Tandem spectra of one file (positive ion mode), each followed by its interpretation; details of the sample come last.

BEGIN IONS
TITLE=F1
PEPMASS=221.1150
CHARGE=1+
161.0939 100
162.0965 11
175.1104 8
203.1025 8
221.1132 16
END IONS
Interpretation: Ion formula C13H17O3+; adduct and structure open. Estimated probability 1.00. RT 3.7 min.
Annotated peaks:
- 161.0939 C11H13O+ (loss of C2H4O2)
- 175.1104 C12H15O+ (loss of CH2O2)

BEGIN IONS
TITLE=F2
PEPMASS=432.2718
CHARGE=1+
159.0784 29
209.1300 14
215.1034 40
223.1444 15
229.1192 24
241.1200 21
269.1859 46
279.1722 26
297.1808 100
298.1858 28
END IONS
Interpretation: C25H38NO5+; most likely C25H34O5 as [M+NH4]+. No structure assigned. Estimated probability 0.99. RT 3.7 min.
Annotated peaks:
- 159.0784 C11H11O+
- 209.1300 C16H17+
- 229.1192 C15H17O2+
- 241.1200 C16H17O2+
- 297.1808 C20H25O2+

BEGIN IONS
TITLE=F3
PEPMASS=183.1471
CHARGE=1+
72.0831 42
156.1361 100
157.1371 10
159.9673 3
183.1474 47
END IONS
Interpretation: C10H19N2O+; most likely C10H18N2O as [M+H]+. No structure assigned. Estimated probability 0.99. RT 3.8 min.
Annotated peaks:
- 156.1361 C9H18NO+ (loss of HCN)
- 183.1474 C10H19N2O+ precursor
Possible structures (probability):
- N-(1-cyano-2-methylpropyl)-3-methylbutanamide, CC(C)CC(=O)NC(C#N)C(C)C as [M+H]+: 0.08
- Valrocemide, CCCC(CCC)C(=O)NCC(N)=O as [M+H-H2O]+: 0.04
- N-(1-cyano-2-methylpropyl)-2,2-dimethylpropanamide, CC(C)C(C#N)NC(=O)C(C)(C)C as [M+H]+: 0.04
- none of these: 0.84

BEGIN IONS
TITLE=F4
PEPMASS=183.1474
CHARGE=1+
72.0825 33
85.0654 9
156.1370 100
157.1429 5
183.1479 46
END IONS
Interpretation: C10H19N2O+; most likely C10H18N2O as [M+H]+. No structure assigned. Estimated probability 0.99. RT 3.8 min.
Annotated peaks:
- 72.0825 C4H10N+
- 85.0654 C5H9O+ (loss of C5H10N2)
- 156.1370 C9H18NO+ (loss of HCN)
- 183.1479 C10H19N2O+ precursor
Possible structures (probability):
- N-(1-cyano-2-methylpropyl)-3-methylbutanamide, CC(C)CC(=O)NC(C#N)C(C)C as [M+H]+: 0.08
- Valrocemide, CCCC(CCC)C(=O)NCC(N)=O as [M+H-H2O]+: 0.04
- N-(1-cyano-2-methylpropyl)-2,2-dimethylpropanamide, CC(C)C(C#N)NC(=O)C(C)(C)C as [M+H]+: 0.04
- none of these: 0.84

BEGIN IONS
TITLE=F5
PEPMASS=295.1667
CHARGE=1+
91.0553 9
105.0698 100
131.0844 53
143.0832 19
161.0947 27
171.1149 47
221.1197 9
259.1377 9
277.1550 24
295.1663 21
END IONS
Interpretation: Ion formula C20H23O2+; adduct and structure open. Possibly formed in the source. Estimated probability 1.00. RT 3.8 min.
Annotated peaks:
- 91.0553 C7H7+
- 105.0698 C8H9+
- 131.0844 C10H11+
- 161.0947 C11H13O+
- 171.1149 C13H15+
- 277.1550 C20H21O+ (loss of H2O)
- 295.1663 C20H23O2+ precursor

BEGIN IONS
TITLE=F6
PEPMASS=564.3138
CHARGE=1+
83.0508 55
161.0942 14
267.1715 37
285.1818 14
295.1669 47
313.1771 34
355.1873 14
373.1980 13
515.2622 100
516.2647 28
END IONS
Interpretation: C30H46NO9+; most likely C30H42O9 as [M+NH4]+. No structure assigned. Class: Prenol lipids. Estimated probability 0.99. RT 3.9 min.
Annotated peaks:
- 83.0508 C5H7O+
- 161.0942 C11H13O+
- 267.1715 C19H23O+
- 285.1818 C19H25O2+
- 295.1669 C20H23O2+
- 313.1771 C20H25O3+
- 355.1873 C22H27O4+
- 373.1980 C22H29O5+
- 515.2622 C29H39O8+ (loss of CH7NO)
Possible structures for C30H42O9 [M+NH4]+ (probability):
- CC=C(C)C(=O)OC1C(C)=CC23OC2(CC(C)C3OC(C)=O)C(=O)C(C)C(OC(C)=O)C2C(C1OC)C2(C)C: 0.09
- CC=C(C)C(=O)OC1C(C)C(=O)C23CC(C)C(OC(C)=O)C2(C=C(C)C(OC(C)=O)C(OC)C2C1C2(C)C)O3 (in silico): 0.05
- none of these: 0.86

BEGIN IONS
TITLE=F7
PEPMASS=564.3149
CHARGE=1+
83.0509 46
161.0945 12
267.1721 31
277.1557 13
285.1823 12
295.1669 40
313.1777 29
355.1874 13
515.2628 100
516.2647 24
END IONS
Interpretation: C30H46NO9+; most likely C30H42O9 as [M+NH4]+. No structure assigned. Class: Prenol lipids. Estimated probability 0.99. RT 3.9 min.
Annotated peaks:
- 161.0945 C11H13O+
- 267.1721 C19H23O+
- 277.1557 C20H21O+
- 285.1823 C19H25O2+
- 295.1669 C20H23O2+
- 313.1777 C20H25O3+
- 355.1874 C22H27O4+
- 515.2628 C29H39O8+ (loss of CH7NO)
Possible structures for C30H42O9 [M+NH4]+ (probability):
- CC=C(C)C(=O)OC1C(C)=CC23OC2(CC(C)C3OC(C)=O)C(=O)C(C)C(OC(C)=O)C2C(C1OC)C2(C)C: 0.09
- CC=C(C)C(=O)OC1C(C)C(=O)C23CC(C)C(OC(C)=O)C2(C=C(C)C(OC(C)=O)C(OC)C2C1C2(C)C)O3 (in silico): 0.05
- none of these: 0.86

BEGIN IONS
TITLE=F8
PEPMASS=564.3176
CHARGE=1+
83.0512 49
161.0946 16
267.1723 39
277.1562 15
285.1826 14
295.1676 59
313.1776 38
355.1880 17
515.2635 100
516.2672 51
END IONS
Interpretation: C30H46NO9+; most likely C30H42O9 as [M+NH4]+. No structure assigned. Class: Prenol lipids. Estimated probability 0.99. RT 3.9 min.
Annotated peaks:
- 161.0946 C11H13O+
- 267.1723 C19H23O+
- 277.1562 C20H21O+
- 285.1826 C19H25O2+
- 295.1676 C20H23O2+
- 313.1776 C20H25O3+
- 355.1880 C22H27O4+
- 515.2635 C29H39O8+ (loss of CH7NO)
Possible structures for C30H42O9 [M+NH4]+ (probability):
- CC=C(C)C(=O)OC1C(C)=CC23OC2(CC(C)C3OC(C)=O)C(=O)C(C)C(OC(C)=O)C2C(C1OC)C2(C)C: 0.09
- CC=C(C)C(=O)OC1C(C)C(=O)C23CC(C)C(OC(C)=O)C2(C=C(C)C(OC(C)=O)C(OC)C2C1C2(C)C)O3 (in silico): 0.05
- none of these: 0.86

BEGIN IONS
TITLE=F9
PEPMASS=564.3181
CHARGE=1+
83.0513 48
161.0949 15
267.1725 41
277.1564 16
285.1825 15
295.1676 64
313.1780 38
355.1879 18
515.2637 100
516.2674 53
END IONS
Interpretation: C30H46NO9+; most likely C30H42O9 as [M+NH4]+. No structure assigned. Class: Prenol lipids. Estimated probability 0.99. RT 4.0 min.
Annotated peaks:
- 161.0949 C11H13O+
- 267.1725 C19H23O+
- 277.1564 C20H21O+
- 285.1825 C19H25O2+
- 295.1676 C20H23O2+
- 313.1780 C20H25O3+
- 355.1879 C22H27O4+
- 515.2637 C29H39O8+ (loss of CH7NO)
Possible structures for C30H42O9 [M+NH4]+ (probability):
- CC=C(C)C(=O)OC1C(C)=CC23OC2(CC(C)C3OC(C)=O)C(=O)C(C)C(OC(C)=O)C2C(C1OC)C2(C)C: 0.09
- CC=C(C)C(=O)OC1C(C)C(=O)C23CC(C)C(OC(C)=O)C2(C=C(C)C(OC(C)=O)C(OC)C2C1C2(C)C)O3 (in silico): 0.05
- none of these: 0.86

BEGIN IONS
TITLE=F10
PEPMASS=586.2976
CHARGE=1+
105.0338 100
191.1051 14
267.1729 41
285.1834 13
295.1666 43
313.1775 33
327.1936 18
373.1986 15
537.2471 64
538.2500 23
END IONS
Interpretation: C32H44NO9+; most likely C32H40O9 as [M+NH4]+. No structure assigned. Estimated probability 0.98. RT 4.1 min.
Annotated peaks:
- 105.0338 C7H5O+
- 191.1051 C12H15O2+
- 267.1729 C19H23O+
- 285.1834 C19H25O2+
- 295.1666 C20H23O2+
- 313.1775 C20H25O3+
- 327.1936 C21H27O3+
- 373.1986 C22H29O5+
- 537.2471 C31H37O8+ (loss of CH7NO)

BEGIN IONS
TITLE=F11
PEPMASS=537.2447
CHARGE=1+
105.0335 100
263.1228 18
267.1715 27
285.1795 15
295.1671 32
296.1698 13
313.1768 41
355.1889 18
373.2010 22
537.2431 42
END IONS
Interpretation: Ion formula C31H37O8+; adduct and structure open. Estimated probability 0.98. RT 4.1 min.
Annotated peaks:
- 105.0335 C7H5O+
- 267.1715 C19H23O+
- 295.1671 C20H23O2+
- 313.1768 C20H25O3+
- 355.1889 C22H27O4+
- 373.2010 C22H29O5+
- 537.2431 C31H37O8+ precursor

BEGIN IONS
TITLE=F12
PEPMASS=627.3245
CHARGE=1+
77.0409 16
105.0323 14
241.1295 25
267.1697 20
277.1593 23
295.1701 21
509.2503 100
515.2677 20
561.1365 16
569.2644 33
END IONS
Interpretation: Ion formula C34H47N2O9+; adduct and structure open. Another ion of the same compound would help confirm this. Estimated probability 0.91. RT 4.1 min.
Annotated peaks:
- 105.0323 C7H5O+
- 241.1295 C9H21O7+
- 267.1697 C14H23N2O3+
- 277.1593 C20H21O+
- 295.1701 C20H23O2+
- 515.2677 C29H39O8+

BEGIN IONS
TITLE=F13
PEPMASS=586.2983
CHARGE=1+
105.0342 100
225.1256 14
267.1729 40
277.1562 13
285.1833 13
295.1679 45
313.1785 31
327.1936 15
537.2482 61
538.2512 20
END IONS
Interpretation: C32H44NO9+; most likely C32H40O9 as [M+NH4]+. No structure assigned. Estimated probability 0.99. RT 4.2 min.
Annotated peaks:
- 105.0342 C7H5O+
- 225.1256 C16H17O+
- 267.1729 C19H23O+
- 277.1562 C20H21O+
- 285.1833 C19H25O2+
- 295.1679 C20H23O2+
- 313.1785 C20H25O3+
- 327.1936 C21H27O3+
- 537.2482 C31H37O8+ (loss of CH7NO)

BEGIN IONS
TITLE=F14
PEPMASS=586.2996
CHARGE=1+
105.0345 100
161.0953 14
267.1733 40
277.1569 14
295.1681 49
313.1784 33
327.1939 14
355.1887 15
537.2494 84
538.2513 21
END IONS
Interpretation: C32H44NO9+; most likely C32H40O9 as [M+NH4]+. No structure assigned. Estimated probability 0.99. RT 4.2 min.
Annotated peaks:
- 105.0345 C7H5O+
- 161.0953 C11H13O+
- 267.1733 C19H23O+
- 277.1569 C20H21O+
- 295.1681 C20H23O2+
- 313.1784 C20H25O3+
- 327.1939 C21H27O3+
- 355.1887 C22H27O4+
- 537.2494 C31H37O8+ (loss of CH7NO)

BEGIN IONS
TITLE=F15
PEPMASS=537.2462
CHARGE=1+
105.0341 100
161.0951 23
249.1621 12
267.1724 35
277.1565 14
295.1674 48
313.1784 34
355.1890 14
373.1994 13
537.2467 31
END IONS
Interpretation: Ion formula C31H37O8+; adduct and structure open. Estimated probability 0.98. RT 4.2 min.
Annotated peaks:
- 105.0341 C7H5O+
- 161.0951 C11H13O+
- 249.1621 C19H21+
- 267.1724 C19H23O+
- 277.1565 C20H21O+
- 295.1674 C20H23O2+
- 313.1784 C20H25O3+
- 355.1890 C22H27O4+
- 373.1994 C22H29O5+
- 537.2467 C31H37O8+ precursor

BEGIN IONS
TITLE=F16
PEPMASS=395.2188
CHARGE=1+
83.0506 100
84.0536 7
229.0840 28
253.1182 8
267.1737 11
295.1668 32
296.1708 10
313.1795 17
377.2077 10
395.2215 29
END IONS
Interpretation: Ion formula C25H31O4+; adduct and structure open. Estimated probability 1.00. RT 4.3 min.
Annotated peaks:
- 83.0506 C5H7O+
- 229.0840 C14H13O3+
- 267.1737 C19H23O+
- 295.1668 C20H23O2+
- 313.1795 C20H25O3+ (loss of C5H6O)
- 377.2077 C25H29O3+ (loss of H2O)
- 395.2215 C25H31O4+ precursor

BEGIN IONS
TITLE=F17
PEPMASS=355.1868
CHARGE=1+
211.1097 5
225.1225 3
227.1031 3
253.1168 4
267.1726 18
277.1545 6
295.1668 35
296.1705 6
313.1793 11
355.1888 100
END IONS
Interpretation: Ion formula C22H27O4+; adduct and structure open. Estimated probability 1.00. RT 4.3 min.
Annotated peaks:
- 211.1097 C15H15O+
- 267.1726 C19H23O+ (loss of C3H4O3)
- 295.1668 C20H23O2+ (loss of C2H4O2)
- 313.1793 C20H25O3+ (loss of C2H2O)
- 355.1888 C22H27O4+ precursor

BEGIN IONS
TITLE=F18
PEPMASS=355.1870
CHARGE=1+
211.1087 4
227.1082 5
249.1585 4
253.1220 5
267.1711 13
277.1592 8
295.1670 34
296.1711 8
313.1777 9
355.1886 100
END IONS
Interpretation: Ion formula C22H27O4+; adduct and structure open. Estimated probability 0.99. RT 4.3 min.
Annotated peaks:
- 227.1082 C15H15O2+
- 253.1220 C17H17O2+
- 267.1711 C19H23O+ (loss of C3H4O3)
- 277.1592 C20H21O+ (loss of C2H6O3)
- 295.1670 C20H23O2+ (loss of C2H4O2)
- 313.1777 C20H25O3+ (loss of C2H2O)
- 355.1886 C22H27O4+ precursor

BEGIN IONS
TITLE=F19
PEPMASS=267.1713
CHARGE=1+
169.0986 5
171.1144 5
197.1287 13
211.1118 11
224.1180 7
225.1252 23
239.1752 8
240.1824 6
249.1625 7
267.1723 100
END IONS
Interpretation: Ion formula C19H23O+; adduct and structure open. Possibly formed in the source. Estimated probability 0.98. RT 4.3 min.
Annotated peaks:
- 211.1118 C15H15O+ (loss of C4H8)
- 225.1252 C16H17O+ (loss of C3H6)
- 249.1625 C19H21+ (loss of H2O)
- 267.1723 C19H23O+ precursor

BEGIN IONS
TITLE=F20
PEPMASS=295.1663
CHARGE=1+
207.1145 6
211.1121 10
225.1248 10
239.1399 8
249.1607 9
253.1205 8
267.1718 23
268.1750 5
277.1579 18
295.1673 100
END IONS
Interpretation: Ion formula C20H23O2+; adduct and structure open. Possibly formed in the source. Estimated probability 1.00. RT 4.4 min.
Annotated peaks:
- 207.1145 C16H15+ (loss of C4H8O2)
- 211.1121 C15H15O+ (loss of C5H8O)
- 225.1248 C16H17O+ (loss of C4H6O)
- 239.1399 C17H19O+ (loss of C3H4O)
- 249.1607 C19H21+ (loss of CH2O2)
- 253.1205 C17H17O2+ (loss of C3H6)
- 267.1718 C19H23O+ (loss of CO)
- 277.1579 C20H21O+ (loss of H2O)
- 295.1673 C20H23O2+ precursor

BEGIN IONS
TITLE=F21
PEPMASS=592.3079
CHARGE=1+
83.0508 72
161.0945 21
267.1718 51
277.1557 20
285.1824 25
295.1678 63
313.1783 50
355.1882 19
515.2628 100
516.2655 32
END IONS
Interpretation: C31H46NO10+; most likely C31H42O10 as [M+NH4]+. No structure assigned. Estimated probability 0.97. RT 4.4 min.
Annotated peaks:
- 83.0508 C5H7O+
- 161.0945 C11H13O+
- 267.1718 C19H23O+
- 277.1557 C20H21O+
- 285.1824 C19H25O2+
- 295.1678 C20H23O2+
- 313.1783 C20H25O3+
- 355.1882 C22H27O4+
- 515.2628 C29H39O8+ (loss of C2H7NO2)

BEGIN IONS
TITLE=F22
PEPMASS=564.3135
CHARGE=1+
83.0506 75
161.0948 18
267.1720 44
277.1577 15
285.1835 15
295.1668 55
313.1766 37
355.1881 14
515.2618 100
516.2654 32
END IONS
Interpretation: C30H46NO9+; most likely C30H42O9 as [M+NH4]+. No structure assigned. Class: Prenol lipids. Estimated probability 0.99. RT 4.5 min.
Annotated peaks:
- 83.0506 C5H7O+
- 161.0948 C11H13O+
- 267.1720 C19H23O+
- 277.1577 C20H21O+
- 285.1835 C19H25O2+
- 295.1668 C20H23O2+
- 313.1766 C20H25O3+
- 355.1881 C22H27O4+
- 515.2618 C29H39O8+ (loss of CH7NO)
Possible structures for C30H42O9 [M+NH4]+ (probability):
- CC=C(C)C(=O)OC1C(C)=CC23OC2(CC(C)C3OC(C)=O)C(=O)C(C)C(OC(C)=O)C2C(C1OC)C2(C)C: 0.09
- CC=C(C)C(=O)OC1C(C)C(=O)C23CC(C)C(OC(C)=O)C2(C=C(C)C(OC(C)=O)C(OC)C2C1C2(C)C)O3 (in silico): 0.05
- none of these: 0.86

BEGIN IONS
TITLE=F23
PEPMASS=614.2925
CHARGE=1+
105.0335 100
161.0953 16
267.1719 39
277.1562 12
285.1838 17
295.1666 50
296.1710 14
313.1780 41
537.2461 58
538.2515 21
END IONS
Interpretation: C33H44NO10+; most likely C33H40O10 as [M+NH4]+. No structure assigned. Estimated probability 0.90. RT 4.5 min.
Annotated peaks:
- 105.0335 C7H5O+
- 161.0953 C11H13O+
- 267.1719 C19H23O+
- 277.1562 C20H21O+
- 285.1838 C19H25O2+
- 295.1666 C20H23O2+
- 313.1780 C20H25O3+
- 537.2461 C31H37O8+ (loss of C2H7NO2)

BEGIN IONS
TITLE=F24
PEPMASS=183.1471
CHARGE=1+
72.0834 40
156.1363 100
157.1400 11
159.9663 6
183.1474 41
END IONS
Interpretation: C10H19N2O+; most likely C10H18N2O as [M+H]+. No structure assigned. Estimated probability 0.99. RT 4.5 min.
Annotated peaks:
- 156.1363 C9H18NO+ (loss of HCN)
- 183.1474 C10H19N2O+ precursor
Possible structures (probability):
- N-(1-cyano-2-methylpropyl)-3-methylbutanamide, CC(C)CC(=O)NC(C#N)C(C)C as [M+H]+: 0.08
- Valrocemide, CCCC(CCC)C(=O)NCC(N)=O as [M+H-H2O]+: 0.04
- N-(1-cyano-2-methylpropyl)-2,2-dimethylpropanamide, CC(C)C(C#N)NC(=O)C(C)(C)C as [M+H]+: 0.04
- none of these: 0.84

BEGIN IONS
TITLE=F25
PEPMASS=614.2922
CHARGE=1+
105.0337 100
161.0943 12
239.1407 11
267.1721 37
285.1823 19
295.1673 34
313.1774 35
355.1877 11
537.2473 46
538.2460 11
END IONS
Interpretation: C33H44NO10+; most likely C33H40O10 as [M+NH4]+. No structure assigned. Estimated probability 0.90. RT 4.6 min.
Annotated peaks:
- 105.0337 C7H5O+
- 161.0943 C11H13O+
- 239.1407 C17H19O+
- 267.1721 C19H23O+
- 285.1823 C19H25O2+
- 295.1673 C20H23O2+
- 313.1774 C20H25O3+
- 355.1877 C22H27O4+
- 537.2473 C31H37O8+ (loss of C2H7NO2)
- 538.2460 C30H36NO8+ (loss of C3H8O2)

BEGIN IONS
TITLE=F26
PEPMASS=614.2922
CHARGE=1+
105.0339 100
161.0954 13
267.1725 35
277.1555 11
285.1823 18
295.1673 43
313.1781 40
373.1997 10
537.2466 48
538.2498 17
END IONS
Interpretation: Ion formula C31H45NNaO10+; adduct and structure open. Another ion of the same compound would help confirm this. Estimated probability 0.93. RT 4.6 min.
Annotated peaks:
- 105.0339 C7H5O+
- 161.0954 C11H13O+

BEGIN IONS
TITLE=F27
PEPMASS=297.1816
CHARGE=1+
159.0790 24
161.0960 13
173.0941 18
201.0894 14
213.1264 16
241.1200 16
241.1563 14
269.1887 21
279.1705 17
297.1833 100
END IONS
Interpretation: Ion formula C20H25O2+; adduct and structure open. Estimated probability 0.96. RT 4.6 min.
Annotated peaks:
- 159.0790 C11H11O+
- 161.0960 C11H13O+
- 173.0941 C12H13O+
- 201.0894 C13H13O2+ (loss of C7H12)
- 213.1264 C15H17O+ (loss of C5H8O)
- 241.1200 C16H17O2+ (loss of C4H8)
- 241.1563 C17H21O+ (loss of C3H4O)
- 269.1887 C19H25O+ (loss of CO)
- 279.1705 C20H23O+ (loss of H2O)
- 297.1833 C20H25O2+ precursor
Possible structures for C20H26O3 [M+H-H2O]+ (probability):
- CC1=CC2C(C)=CC(=O)C23C(=O)C(C)CC2C(C3C1O)C2(C)C: 0.05
- Sikkimenoid E from S.guyanensis, C=C1CCC2C(C3C(C)C(=O)C4=C(C(=O)C(C)C4O)C13)C2(C)C: 0.05
- none of these: 0.90

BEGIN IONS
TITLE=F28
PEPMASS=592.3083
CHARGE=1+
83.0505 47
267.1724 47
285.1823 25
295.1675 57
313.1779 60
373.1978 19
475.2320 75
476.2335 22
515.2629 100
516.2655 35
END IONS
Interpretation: C31H46NO10+; most likely C31H42O10 as [M+NH4]+. No structure assigned. Estimated probability 0.99. RT 4.7 min.
Annotated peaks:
- 83.0505 C5H7O+
- 267.1724 C19H23O+
- 285.1823 C19H25O2+
- 295.1675 C20H23O2+
- 313.1779 C20H25O3+
- 373.1978 C22H29O5+
- 475.2320 C26H35O8+
- 515.2629 C29H39O8+ (loss of C2H7NO2)

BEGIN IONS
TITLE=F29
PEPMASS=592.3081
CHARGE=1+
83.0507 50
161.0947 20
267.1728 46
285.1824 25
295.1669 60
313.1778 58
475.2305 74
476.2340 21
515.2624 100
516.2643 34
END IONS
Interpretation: Ion formula C31H46NO10+; adduct and structure open. Estimated probability 0.99. RT 4.7 min.
Annotated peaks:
- 83.0507 C5H7O+
- 161.0947 C11H13O+
- 267.1728 C19H23O+
- 285.1824 C19H25O2+
- 295.1669 C20H23O2+
- 313.1778 C20H25O3+
- 475.2305 C26H35O8+
- 515.2624 C29H39O8+ (loss of C2H7NO2)

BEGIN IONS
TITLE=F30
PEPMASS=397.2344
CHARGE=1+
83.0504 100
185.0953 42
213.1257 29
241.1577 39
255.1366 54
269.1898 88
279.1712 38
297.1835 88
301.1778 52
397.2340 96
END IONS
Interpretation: Ion formula C25H33O4+; adduct and structure open. Estimated probability 1.00. RT 4.7 min.
Annotated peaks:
- 83.0504 C5H7O+
- 185.0953 C13H13O+
- 213.1257 C15H17O+
- 241.1577 C17H21O+
- 255.1366 C17H19O2+
- 269.1898 C19H25O+
- 279.1712 C20H23O+
- 297.1835 C20H25O2+
- 301.1778 C19H25O3+ (loss of C6H8O)
- 397.2340 C25H33O4+ precursor

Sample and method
Source given for the study: eudicotyledons
Acquired on: Maxis II q-TOF
Preparation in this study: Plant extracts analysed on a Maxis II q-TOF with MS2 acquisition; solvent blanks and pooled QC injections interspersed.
This injection: material: stem
Project: Various plant parts
